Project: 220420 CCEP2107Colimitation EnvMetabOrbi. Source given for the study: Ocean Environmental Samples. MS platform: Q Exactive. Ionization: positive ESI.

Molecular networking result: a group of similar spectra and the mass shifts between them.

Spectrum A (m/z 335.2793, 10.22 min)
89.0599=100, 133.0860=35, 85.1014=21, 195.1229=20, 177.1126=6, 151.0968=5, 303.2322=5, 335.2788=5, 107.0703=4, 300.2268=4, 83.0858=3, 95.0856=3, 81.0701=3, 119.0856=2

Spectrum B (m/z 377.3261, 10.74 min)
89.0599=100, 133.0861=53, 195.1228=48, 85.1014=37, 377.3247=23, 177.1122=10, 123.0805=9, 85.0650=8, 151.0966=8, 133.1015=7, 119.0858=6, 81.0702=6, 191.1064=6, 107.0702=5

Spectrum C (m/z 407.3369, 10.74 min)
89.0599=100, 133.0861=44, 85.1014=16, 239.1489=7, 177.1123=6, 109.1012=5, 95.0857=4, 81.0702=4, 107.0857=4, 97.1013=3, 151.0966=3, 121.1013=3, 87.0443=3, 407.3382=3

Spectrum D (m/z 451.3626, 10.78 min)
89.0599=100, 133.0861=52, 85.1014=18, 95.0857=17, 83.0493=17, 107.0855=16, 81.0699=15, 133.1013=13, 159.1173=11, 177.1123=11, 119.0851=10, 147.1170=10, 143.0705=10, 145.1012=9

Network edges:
C = A +C4H8O (72.0577)
C = B +CH2O (30.0108)
D = C +C2H4O (44.0256)

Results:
C: Formula C22H46O6, ion [M+H]+. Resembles Laureth-5 (C(COCCOCCOCCCCCCCCCCCC)OCCOCCO) but not peak for peak; possibly an isomer. The spectrum does not place double bonds or branches. (Organooxygen compounds)
A: Fragments: 195.1229 C8H19O5+, 151.0968 C6H15O4+, 107.0703 C4H11O3+, 83.0858 C6H11+. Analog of Tetraethyleneglycol monobutyl ether (CCCCOCCOCCOCCOCCO); mass difference +84.0939, +C6H12. So [M+H]+ of C18H38O5. The scaffold is a hypothesis.
B: C -CH2O, so C21H44O5 as [M+H]+; structure inferred from the neighbour only.
D: Propagated from C (+C2H4O): C24H50O7 as [M+H]+.
